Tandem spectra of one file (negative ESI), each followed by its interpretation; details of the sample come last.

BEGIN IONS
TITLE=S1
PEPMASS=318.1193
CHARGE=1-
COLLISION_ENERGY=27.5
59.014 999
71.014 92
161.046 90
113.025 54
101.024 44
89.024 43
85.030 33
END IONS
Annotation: Fragment formulas: 71.014 C3H3O2-, 59.014 C2H3O2-. Ion C13H20NO8-, likely [M-H]- of C13H21NO8; structure open.

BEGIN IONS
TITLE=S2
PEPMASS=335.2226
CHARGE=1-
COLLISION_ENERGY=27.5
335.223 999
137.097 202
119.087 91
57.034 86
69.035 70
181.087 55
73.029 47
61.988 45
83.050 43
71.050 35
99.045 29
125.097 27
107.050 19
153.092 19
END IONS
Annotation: Peaks explained: 137.097 C9H13O-, 119.087 C9H11-, 57.034 C3H5O-. Composition C20H31O4-; not identified further.

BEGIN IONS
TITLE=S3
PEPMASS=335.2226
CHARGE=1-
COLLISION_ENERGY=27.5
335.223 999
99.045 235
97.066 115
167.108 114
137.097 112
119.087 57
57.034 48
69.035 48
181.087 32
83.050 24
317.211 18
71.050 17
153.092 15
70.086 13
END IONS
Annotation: Fragment formulas: 167.108 C10H15O2-, 137.097 C9H13O-, 119.087 C9H11-, 99.045 C5H7O2-, 97.066 C6H9O-, 57.034 C3H5O-. Composition C20H31O4-; not identified further.

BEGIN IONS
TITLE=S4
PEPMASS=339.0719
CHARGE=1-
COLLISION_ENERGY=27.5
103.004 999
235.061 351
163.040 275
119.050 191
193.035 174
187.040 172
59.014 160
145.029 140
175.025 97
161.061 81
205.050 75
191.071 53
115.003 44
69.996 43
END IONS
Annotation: Assigned ions: 235.061 C12H11O5-, 163.040 C9H7O3-, 103.004 C3H3O4-. Composition C15H15O9-; not identified further. Likely class: Cinnamic acids and derivatives.

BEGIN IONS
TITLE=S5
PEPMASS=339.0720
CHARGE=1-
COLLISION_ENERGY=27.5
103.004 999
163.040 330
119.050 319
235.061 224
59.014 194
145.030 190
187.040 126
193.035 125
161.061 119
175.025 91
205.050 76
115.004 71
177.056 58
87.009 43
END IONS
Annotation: Composition C15H15O9-; not identified further. Likely class: Cinnamic acids and derivatives.

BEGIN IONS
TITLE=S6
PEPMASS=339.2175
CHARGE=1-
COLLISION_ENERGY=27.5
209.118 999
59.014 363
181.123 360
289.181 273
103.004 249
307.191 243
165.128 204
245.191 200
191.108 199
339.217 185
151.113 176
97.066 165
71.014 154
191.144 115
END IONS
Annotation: Fragment formulas: 209.118 C12H17O3-, 181.123 C11H17O2-, 59.014 C2H3O2-. Ion C19H31O5-, likely [M-H]- of C19H32O5; structure open. Likely class: Fatty Acyls.

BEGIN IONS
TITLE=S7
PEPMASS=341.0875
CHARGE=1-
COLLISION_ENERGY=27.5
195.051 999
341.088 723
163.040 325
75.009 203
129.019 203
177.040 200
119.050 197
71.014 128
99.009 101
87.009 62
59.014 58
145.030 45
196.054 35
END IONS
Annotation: Peaks explained: 195.051 C6H11O7-, 163.040 C9H7O3-. Ion C15H17O9-, likely [M-H]- of C15H18O9; structure open.
Candidates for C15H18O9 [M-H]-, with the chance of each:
- O=C(C=Cc1ccc(O)cc1)OC(C(=O)O)C(O)C(O)C(O)CO (in silico) 0.12
- O=C(C=Cc1ccc(O)cc1)OCC(O)C(O)C(O)C(O)C(=O)O (in silico) 0.03
- something else 0.85

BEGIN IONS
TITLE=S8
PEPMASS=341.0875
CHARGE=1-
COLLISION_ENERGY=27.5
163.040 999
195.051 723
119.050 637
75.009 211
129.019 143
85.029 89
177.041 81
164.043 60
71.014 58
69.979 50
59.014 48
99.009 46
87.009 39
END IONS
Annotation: Main product ions: 195.051 C6H11O7-, 163.040 C9H7O3-, 129.019 C5H5O4-, 119.050 C8H7O-, 85.029 C4H5O2-, 75.009 C2H3O3-. Ion C15H17O9-, likely [M-H]- of C15H18O9; structure open.
Candidates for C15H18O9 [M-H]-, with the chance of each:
- O=C(C=Cc1ccc(O)cc1)OC(C(=O)O)C(O)C(O)C(O)CO (in silico) 0.12
- O=C(C=Cc1ccc(O)cc1)OCC(O)C(O)C(O)C(O)C(=O)O (in silico) 0.03
- something else 0.85

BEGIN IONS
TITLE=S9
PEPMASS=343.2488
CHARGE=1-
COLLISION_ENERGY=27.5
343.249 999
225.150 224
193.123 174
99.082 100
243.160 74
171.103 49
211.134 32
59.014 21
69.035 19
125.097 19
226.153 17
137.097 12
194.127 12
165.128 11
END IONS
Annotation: Peaks explained: 225.150 C13H21O3-, 171.103 C9H15O3-, 99.082 C6H11O-. Ion C19H35O5-, likely [M-H]- of C19H36O5; structure open. Likely class: Fatty Acyls.
Candidates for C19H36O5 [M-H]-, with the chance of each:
- 9,13-dihydroxy-12-methoxyoctadec-10-enoic acid, CCCCCC(O)C(C=CC(O)CCCCCCCC(=O)O)OC 0.30
- 9,13-dihydroxy-10-methoxyoctadec-11-enoic acid, CCCCCC(O)C=CC(OC)C(O)CCCCCCCC(=O)O 0.05
- 12,13-dihydroxy-11-methoxy-9-octadecenoic acid, CCCCCC(O)C(O)C(C=CCCCCCCCC(=O)O)OC 0.04
- something else 0.61

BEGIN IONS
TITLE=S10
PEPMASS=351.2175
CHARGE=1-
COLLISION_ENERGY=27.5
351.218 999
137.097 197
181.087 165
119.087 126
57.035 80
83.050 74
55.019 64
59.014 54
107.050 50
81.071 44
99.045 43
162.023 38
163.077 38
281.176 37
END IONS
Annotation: Fragment formulas: 181.087 C10H13O3-, 137.097 C9H13O-, 119.087 C9H11-, 57.035 C3H5O-. Composition C20H31O5-; not identified further.

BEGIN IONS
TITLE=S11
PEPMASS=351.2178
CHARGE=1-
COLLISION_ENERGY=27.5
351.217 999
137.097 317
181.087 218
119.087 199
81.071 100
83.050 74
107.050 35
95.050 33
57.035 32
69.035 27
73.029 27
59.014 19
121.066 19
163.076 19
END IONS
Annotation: Fragment formulas: 181.087 C10H13O3-, 137.097 C9H13O-, 119.087 C9H11-, 107.050 C7H7O-, 83.050 C5H7O-, 81.071 C6H9-. Ion C20H31O5-, likely [M-H]- of C20H32O5; structure open.

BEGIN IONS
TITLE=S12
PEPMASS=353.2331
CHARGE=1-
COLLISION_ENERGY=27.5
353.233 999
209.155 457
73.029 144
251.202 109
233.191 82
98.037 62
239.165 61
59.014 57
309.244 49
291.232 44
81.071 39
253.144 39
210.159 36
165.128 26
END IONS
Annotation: Main product ions: 309.244 C19H33O3-, 251.202 C16H27O2-, 209.155 C13H21O2-, 81.071 C6H9-, 73.029 C3H5O2-, 59.014 C2H3O2-. Composition C20H33O5-; not identified further.

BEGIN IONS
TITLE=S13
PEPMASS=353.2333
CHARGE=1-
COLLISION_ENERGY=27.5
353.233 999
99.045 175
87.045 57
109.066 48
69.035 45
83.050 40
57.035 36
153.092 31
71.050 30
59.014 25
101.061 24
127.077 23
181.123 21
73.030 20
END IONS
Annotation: Fragment formulas: 109.066 C7H9O-, 99.045 C5H7O2-, 87.045 C4H7O2-. Composition C20H33O5-; not identified further.

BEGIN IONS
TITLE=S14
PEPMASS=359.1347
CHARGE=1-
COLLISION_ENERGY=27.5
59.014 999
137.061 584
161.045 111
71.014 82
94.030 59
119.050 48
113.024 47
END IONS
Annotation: Fragment formulas: 161.045 C6H9O5-, 137.061 C8H9O2-, 119.050 C8H7O-, 113.024 C5H5O3-, 71.014 C3H3O2-, 59.014 C2H3O2-. Composition C16H23O9-; not identified further. Likely class: Organooxygen compounds.

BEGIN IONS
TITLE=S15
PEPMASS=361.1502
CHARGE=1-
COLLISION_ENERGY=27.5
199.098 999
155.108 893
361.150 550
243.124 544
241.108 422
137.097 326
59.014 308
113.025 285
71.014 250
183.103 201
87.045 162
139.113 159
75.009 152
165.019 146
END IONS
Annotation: Fragments: 241.108 C12H17O5-, 199.098 C10H15O4-, 155.108 C9H15O2-. Ion C16H25O9-, likely [M-H]- of C16H26O9; structure open.

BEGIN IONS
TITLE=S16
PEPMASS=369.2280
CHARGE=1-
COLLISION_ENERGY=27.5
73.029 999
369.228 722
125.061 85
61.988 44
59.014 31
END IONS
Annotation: Fragments: 125.061 C7H9O2-, 73.029 C3H5O2-. Ion C20H33O6-, likely [M-H]- of C20H34O6; structure open.

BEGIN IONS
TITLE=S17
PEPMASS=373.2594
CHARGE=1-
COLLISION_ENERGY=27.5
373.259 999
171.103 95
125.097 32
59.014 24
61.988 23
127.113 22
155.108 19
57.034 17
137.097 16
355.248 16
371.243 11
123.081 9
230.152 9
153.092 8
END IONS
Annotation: Fragment formulas: 171.103 C9H15O3-, 155.108 C9H15O2-, 127.113 C8H15O-, 125.097 C8H13O-, 59.014 C2H3O2-, 57.034 C3H5O-. Composition C20H37O6-; not identified further.

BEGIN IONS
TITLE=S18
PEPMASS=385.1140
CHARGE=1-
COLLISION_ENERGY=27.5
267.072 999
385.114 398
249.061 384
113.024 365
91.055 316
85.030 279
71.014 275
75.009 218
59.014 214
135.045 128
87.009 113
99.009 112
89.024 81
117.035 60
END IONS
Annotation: Fragment formulas: 267.072 C9H15O9-, 113.024 C5H5O3-, 91.055 C7H7-. Ion C17H21O10-, likely [M-H]- of C17H22O10; structure open.
Candidates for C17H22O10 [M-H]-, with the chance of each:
- O=C(Cc1ccccc1)OCC(O)COC1OC(C(=O)O)C(O)C(O)C1O (in silico) 0.12
- O=C(Cc1ccccc1)OCC(CO)OC1OC(C(=O)O)C(O)C(O)C1O (in silico) 0.03
- something else 0.85

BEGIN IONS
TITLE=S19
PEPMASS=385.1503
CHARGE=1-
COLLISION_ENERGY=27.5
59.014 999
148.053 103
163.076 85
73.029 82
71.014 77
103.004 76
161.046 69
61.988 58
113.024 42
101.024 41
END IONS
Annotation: Fragment formulas: 163.076 C10H11O2-, 59.014 C2H3O2-. Composition C18H25O9-; not identified further.
Candidates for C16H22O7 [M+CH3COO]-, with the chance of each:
- Eugenyl glucoside, C=CCc1ccc(OC2OC(CO)C(O)C(O)C2O)c(OC)c1 0.18
- something else 0.82

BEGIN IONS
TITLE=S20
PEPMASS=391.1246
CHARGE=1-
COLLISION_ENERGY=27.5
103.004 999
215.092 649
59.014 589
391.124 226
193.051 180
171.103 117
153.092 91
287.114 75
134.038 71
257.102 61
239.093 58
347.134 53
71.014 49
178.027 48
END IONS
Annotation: Main product ions: 215.092 C10H15O5-, 103.004 C3H3O4-, 59.014 C2H3O2-. Ion C16H23O11-, likely [M-H]- of C16H24O11; structure open.

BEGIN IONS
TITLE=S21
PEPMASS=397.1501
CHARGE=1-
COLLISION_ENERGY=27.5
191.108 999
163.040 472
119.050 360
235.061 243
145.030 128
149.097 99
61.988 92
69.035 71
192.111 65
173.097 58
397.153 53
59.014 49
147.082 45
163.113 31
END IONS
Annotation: Ion C19H25O9-, likely [M-H]- of C19H26O9; structure open.

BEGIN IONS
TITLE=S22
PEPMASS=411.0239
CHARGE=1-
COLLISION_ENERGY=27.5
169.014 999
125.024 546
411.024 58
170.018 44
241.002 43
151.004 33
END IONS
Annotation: Assigned ions: 169.014 C7H5O5-, 125.024 C6H5O3-. Ion C13H15O13S-, likely [M-H]- of C13H16O13S; structure open.

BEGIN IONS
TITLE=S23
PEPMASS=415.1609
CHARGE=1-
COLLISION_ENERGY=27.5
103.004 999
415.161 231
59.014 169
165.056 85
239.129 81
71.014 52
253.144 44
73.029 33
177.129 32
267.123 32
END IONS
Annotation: Ion C19H27O10-, likely [M-H]- of C19H28O10; structure open.

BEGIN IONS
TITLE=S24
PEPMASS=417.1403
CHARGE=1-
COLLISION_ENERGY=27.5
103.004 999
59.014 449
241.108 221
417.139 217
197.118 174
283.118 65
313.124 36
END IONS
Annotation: Main product ions: 241.108 C12H17O5-, 197.118 C11H17O3-, 103.004 C3H3O4-, 59.014 C2H3O2-. Ion C18H25O11-, likely [M-H]- of C18H26O11; structure open.

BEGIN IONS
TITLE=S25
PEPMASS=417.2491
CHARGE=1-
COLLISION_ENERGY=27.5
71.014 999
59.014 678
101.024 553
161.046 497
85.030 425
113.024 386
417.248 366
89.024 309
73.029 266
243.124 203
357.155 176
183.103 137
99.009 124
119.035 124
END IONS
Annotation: Fragment formulas: 161.046 C6H9O5-, 113.024 C5H5O3-, 101.024 C4H5O3-, 85.030 C4H5O2-, 71.014 C3H3O2-, 59.014 C2H3O2-. Ion C21H37O8-, likely [M-H]- of C21H38O8; structure open. Likely class: Prenol lipids.

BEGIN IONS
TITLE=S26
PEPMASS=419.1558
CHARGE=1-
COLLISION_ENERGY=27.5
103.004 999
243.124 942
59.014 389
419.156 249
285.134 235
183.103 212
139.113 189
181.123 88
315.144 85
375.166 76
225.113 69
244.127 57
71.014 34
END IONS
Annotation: Ion C18H27O11-, likely [M-H]- of C18H28O11; structure open.

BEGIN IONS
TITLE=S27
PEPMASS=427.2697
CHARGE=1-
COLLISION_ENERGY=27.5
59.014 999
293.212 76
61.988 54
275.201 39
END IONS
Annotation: Assigned ions: 293.212 C18H29O3-, 59.014 C2H3O2-. Composition C23H39O7-; not identified further.

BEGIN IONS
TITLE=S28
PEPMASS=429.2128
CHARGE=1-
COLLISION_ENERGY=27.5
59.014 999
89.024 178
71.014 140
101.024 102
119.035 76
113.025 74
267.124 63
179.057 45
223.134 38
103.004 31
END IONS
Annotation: Main product ions: 119.035 C4H7O4-, 113.025 C5H5O3-, 101.024 C4H5O3-, 89.024 C3H5O3-, 71.014 C3H3O2-, 59.014 C2H3O2-. Ion C21H33O9-, likely [M-H]- of C21H34O9; structure open.

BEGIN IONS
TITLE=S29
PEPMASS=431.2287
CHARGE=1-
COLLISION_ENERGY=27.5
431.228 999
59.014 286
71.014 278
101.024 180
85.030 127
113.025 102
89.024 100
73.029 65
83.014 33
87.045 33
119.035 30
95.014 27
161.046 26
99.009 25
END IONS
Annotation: Assigned ions: 101.024 C4H5O3-, 71.014 C3H3O2-, 59.014 C2H3O2-. Ion C21H35O9-, likely [M-H]- of C21H36O9; structure open.

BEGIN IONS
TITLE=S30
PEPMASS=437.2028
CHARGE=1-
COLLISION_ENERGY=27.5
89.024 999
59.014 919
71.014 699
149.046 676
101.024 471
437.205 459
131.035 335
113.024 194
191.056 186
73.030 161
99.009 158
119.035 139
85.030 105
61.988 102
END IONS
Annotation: Fragments: 149.046 C5H9O5-, 131.035 C5H7O4-, 101.024 C4H5O3-, 89.024 C3H5O3-, 71.014 C3H3O2-, 59.014 C2H3O2-. Composition C19H33O11-; not identified further. Likely class: Fatty Acyls.

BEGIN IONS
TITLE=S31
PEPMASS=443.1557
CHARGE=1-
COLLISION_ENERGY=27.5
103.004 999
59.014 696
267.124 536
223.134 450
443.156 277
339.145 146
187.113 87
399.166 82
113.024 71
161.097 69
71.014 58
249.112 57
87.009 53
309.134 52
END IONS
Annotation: Fragments: 223.134 C13H19O3-, 103.004 C3H3O4-, 59.014 C2H3O2-. Ion C20H27O11-, likely [M-H]- of C20H28O11; structure open.

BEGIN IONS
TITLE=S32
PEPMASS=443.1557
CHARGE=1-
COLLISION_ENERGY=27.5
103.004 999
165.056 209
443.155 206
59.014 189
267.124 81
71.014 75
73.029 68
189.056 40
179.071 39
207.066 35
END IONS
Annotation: Fragments: 267.124 C14H19O5-, 165.056 C9H9O3-, 103.004 C3H3O4-, 73.029 C3H5O2-, 71.014 C3H3O2-, 59.014 C2H3O2-. Ion C20H27O11-, likely [M-H]- of C20H28O11; structure open.

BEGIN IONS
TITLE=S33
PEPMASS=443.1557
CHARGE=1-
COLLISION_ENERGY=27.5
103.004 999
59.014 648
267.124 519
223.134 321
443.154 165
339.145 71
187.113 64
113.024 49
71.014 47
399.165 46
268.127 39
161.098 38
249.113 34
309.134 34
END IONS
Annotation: Fragments: 103.004 C3H3O4-, 59.014 C2H3O2-. Ion C20H27O11-, likely [M-H]- of C20H28O11; structure open.

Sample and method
Study organism: Sedum alfredii
Instrument: Q Exactive
Title: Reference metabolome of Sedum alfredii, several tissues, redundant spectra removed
